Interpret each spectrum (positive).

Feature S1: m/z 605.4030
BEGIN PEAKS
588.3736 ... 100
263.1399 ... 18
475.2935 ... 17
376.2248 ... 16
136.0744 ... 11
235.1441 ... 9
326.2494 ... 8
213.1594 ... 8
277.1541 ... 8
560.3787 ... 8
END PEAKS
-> C31H53N6O6+; most likely C31H49N5O6 as [M+NH4]+. No structure assigned. Class: Carboxylic acids and derivatives. Confidence 0.96. Retention time: 368 s.

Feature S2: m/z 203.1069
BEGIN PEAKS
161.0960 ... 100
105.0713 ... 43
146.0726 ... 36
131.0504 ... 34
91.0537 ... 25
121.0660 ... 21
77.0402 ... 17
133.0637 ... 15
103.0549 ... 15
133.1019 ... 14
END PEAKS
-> The ion is C13H15O2+. Confidence 1.00. Retention time: 406 s.

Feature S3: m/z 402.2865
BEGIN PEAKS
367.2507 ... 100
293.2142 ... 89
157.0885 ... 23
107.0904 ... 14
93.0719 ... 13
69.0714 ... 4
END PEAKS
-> The ion is C21H40NO6+. Confidence 1.00. Retention time: 376 s.

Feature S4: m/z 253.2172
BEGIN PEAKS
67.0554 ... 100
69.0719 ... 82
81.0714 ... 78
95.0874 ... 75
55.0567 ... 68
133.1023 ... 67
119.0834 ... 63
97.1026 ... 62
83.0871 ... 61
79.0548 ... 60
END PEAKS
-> The ion is C16H29O2+. Confidence 1.00. Retention time: 405 s.

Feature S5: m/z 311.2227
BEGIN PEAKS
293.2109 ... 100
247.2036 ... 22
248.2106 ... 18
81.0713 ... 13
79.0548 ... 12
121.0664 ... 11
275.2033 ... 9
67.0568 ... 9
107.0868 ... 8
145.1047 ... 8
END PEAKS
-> Best ion formula, uncertain: C18H31O4+. Confidence 0.84. Retention time: 393 s.

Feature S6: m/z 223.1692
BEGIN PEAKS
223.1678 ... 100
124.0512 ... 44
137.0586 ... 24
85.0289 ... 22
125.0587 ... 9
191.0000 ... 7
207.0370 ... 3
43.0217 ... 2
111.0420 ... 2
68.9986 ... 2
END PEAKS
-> C14H23O2+; most likely C14H22O2 as [M+H]+. No structure assigned. Confidence 0.99. Retention time: 407 s.

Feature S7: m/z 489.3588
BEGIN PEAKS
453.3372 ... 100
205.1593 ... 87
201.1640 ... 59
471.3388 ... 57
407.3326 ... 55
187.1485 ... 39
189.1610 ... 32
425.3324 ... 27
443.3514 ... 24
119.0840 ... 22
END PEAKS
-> C30H49O5+; most likely C30H48O5 as [M+H]+. No structure assigned. Class: Prenol lipids. Confidence 0.97. Retention time: 378 s.

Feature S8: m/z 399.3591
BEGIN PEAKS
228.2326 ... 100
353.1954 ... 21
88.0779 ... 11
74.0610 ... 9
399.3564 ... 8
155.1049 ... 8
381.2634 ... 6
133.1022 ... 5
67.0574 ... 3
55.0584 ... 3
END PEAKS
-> C23H47N2O3+; most likely C23H46N2O3 as [M+H]+. No structure assigned. Confidence 0.93. Retention time: 370 s.

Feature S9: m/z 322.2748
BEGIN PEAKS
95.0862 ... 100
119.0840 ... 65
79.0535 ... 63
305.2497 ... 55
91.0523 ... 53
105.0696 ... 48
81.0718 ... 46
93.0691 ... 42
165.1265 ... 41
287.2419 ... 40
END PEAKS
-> The ion is C20H36NO2+. Confidence 1.00. Retention time: 366 s.

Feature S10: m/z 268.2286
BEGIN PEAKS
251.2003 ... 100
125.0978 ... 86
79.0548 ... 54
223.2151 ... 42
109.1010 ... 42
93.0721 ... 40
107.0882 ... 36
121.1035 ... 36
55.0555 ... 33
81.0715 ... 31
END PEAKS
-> The ion is C16H30NO2+. Confidence 0.99. Retention time: 374 s.

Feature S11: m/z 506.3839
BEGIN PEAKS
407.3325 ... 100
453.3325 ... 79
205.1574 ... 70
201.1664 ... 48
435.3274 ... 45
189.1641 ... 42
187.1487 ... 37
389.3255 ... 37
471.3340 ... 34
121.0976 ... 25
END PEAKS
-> The ion is C30H52NO5+. Class: Prenol lipids. Confidence 1.00. Retention time: 379 s.

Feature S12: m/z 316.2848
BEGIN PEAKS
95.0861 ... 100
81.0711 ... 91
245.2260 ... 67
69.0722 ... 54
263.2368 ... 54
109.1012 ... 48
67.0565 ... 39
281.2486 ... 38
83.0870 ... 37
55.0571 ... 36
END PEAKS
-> The ion is C18H38NO3+. Confidence 1.00. Retention time: 382 s.

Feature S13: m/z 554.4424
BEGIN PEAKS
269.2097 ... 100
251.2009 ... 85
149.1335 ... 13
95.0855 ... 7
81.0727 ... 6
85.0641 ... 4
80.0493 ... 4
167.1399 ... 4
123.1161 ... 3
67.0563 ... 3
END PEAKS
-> The ion is C32H60NO6+. Confidence 0.99. Retention time: 404 s.

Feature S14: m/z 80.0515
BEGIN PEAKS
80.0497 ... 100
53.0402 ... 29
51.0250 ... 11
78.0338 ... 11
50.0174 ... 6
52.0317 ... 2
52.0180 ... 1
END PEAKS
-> The ion is C5H6N+. Class: Pyridines and derivatives. Confidence 0.91. Retention time: 373 s.

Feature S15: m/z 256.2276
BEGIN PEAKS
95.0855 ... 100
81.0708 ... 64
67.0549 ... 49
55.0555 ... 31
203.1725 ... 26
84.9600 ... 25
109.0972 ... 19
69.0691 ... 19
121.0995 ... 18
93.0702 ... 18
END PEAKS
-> The ion is C15H30NO2+. Confidence 1.00. Retention time: 365 s.

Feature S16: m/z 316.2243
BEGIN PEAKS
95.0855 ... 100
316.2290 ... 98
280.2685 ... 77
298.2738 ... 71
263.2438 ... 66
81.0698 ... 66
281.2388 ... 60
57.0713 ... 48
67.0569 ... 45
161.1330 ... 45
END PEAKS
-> The ion is C18H31NNaO2+. Another ion of the same compound would help confirm this. Confidence 0.98. Retention time: 372 s.

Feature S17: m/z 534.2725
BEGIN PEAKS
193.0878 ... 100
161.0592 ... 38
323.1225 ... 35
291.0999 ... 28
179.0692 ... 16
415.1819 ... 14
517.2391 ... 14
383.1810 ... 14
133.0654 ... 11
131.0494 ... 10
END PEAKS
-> The ion is C28H40NO9+. Class: Phenols. Confidence 1.00. Retention time: 374 s.

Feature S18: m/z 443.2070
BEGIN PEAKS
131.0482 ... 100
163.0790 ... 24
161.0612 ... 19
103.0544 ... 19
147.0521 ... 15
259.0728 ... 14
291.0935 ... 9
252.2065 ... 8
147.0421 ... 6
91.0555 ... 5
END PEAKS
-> The ion is C25H31O7+. Another ion of the same compound would help confirm this. Confidence 0.93. Retention time: 401 s.

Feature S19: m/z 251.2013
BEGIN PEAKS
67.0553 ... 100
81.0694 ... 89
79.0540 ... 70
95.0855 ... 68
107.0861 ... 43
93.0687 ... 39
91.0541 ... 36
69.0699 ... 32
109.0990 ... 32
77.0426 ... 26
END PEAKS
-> The ion is C16H27O2+. Confidence 1.00. Retention time: 403 s.

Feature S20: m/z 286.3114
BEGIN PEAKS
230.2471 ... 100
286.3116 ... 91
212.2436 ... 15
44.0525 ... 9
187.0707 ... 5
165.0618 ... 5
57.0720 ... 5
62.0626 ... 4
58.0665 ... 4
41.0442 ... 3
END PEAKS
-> C18H40NO+; most likely C18H39NO as [M+H]+. No structure assigned. Confidence 0.92. Retention time: 370 s.

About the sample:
Source given for the study: unidentified soil organisms
MS platform: TripleTOF 5600
This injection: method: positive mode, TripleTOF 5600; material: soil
Project: Nitrogen deposition soil samples
Accession: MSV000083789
